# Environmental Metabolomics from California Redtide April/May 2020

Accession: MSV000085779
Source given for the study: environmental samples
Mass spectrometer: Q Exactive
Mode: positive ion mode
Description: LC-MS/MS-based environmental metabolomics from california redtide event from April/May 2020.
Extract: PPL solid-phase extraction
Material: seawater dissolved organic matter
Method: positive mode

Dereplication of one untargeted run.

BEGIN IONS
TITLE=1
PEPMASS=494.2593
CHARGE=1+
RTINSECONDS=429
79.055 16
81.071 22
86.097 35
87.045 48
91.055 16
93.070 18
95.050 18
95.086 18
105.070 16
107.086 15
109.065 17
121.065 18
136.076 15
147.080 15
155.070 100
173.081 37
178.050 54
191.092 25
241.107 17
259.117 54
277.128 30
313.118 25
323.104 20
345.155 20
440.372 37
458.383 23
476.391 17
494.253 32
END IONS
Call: Composition C22H40NO11+; not identified further.
Peak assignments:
- 345.155: C16H25O8+ (loss of C6H15NO3)
- 277.128: C12H21O7+
- 259.117: C12H19O6+
- 241.107: C12H17O5+
- 191.092: C8H15O5+
- 178.050: C9H8NO3+
- 173.081: C8H13O4+
- 155.070: C8H11O3+
- 147.080: C10H11O+
- 121.065: C8H9O+
- 109.065: C7H9O+
- 107.086: C8H11+
- 105.070: C8H9+
- 95.086: C7H11+
- 95.050: C6H7O+
- 93.070: C7H9+
- 91.055: C7H7+
- 87.045: C4H7O2+
- 81.071: C6H9+
- 79.055: C6H7+

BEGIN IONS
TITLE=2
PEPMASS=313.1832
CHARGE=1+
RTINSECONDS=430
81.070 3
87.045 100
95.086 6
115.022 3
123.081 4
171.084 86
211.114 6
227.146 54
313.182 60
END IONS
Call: The ion is best explained as C17H29O3S+.
Peak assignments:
- 313.182: C17H29O3S+ precursor
- 227.146: C13H23OS+ (loss of C4H6O2)
- 211.114: C12H19OS+ (loss of C5H10O2)
- 171.084: C9H15OS+ (loss of C8H14O2)
- 123.081: C8H11O+ (loss of C9H18O2S)
- 95.086: C7H11+
- 87.045: C4H7O2+

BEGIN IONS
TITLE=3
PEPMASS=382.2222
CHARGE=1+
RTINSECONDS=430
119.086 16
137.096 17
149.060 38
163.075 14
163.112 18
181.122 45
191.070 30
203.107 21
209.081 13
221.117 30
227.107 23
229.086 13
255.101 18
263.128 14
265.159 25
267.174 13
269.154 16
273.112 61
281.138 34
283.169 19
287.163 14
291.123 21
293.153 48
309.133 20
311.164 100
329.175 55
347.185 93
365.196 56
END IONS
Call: Likely formula C20H28O6 ([M+NH4]+, ion C20H32NO6+).
Peak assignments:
- 365.196: C20H29O6+ (loss of NH3)
- 347.185: C20H27O5+ (loss of H2O + NH3)
- 329.175: C20H25O4+ (loss of 2 H2O + NH3)
- 311.164: C20H23O3+ (loss of H9NO3)
- 309.133: C16H21O6+ (loss of C4H11N)
- 293.153: C20H21O2+ (loss of H11NO4)
- 283.169: C19H23O2+ (loss of CH9NO4)
- 281.138: C15H21O5+ (loss of C5H11NO)
- 269.154: C18H21O2+ (loss of C2H11NO4)
- 267.174: C19H23O+ (loss of CH9NO5)
- 265.159: C19H21O+ (loss of CH11NO5)
- 263.128: C15H19O4+ (loss of C5H13NO2)
- 221.117: C13H17O3+ (loss of C7H15NO3)
- 209.081: C11H13O4+ (loss of C9H19NO2)
- 203.107: C13H15O2+ (loss of C7H17NO4)
- 191.070: C11H11O3+ (loss of C9H21NO3)
- 181.122: C11H17O2+
- 163.112: C11H15O+
- 163.075: C10H11O2+
- 149.060: C9H9O2+
- 137.096: C9H13O+
- 119.086: C9H11+

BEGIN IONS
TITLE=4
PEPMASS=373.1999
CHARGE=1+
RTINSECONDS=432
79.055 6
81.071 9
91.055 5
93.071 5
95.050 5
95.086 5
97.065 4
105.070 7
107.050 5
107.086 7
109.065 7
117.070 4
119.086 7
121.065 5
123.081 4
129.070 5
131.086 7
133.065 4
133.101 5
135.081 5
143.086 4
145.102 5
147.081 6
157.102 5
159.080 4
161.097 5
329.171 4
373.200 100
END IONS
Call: Composition C22H29O5+; not identified further.
Peak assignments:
- 373.200: C22H29O5+ precursor
- 161.097: C11H13O+
- 159.080: C11H11O+
- 157.102: C12H13+
- 147.081: C10H11O+
- 145.102: C11H13+
- 143.086: C11H11+
- 135.081: C9H11O+
- 133.101: C10H13+
- 133.065: C9H9O+
- 131.086: C10H11+
- 129.070: C10H9+
- 123.081: C8H11O+
- 121.065: C8H9O+
- 119.086: C9H11+
- 117.070: C9H9+
- 109.065: C7H9O+
- 107.086: C8H11+
- 107.050: C7H7O+
- 105.070: C8H9+
- 97.065: C6H9O+
- 95.086: C7H11+
- 95.050: C6H7O+
- 93.071: C7H9+
- 91.055: C7H7+
- 81.071: C6H9+
- 79.055: C6H7+

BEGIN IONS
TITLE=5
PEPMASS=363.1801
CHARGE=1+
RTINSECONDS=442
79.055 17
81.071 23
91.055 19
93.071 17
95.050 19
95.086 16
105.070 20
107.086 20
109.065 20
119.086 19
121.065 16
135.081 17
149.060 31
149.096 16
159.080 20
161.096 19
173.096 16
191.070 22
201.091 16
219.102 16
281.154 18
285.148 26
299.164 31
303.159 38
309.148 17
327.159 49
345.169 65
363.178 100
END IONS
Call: Unknown.
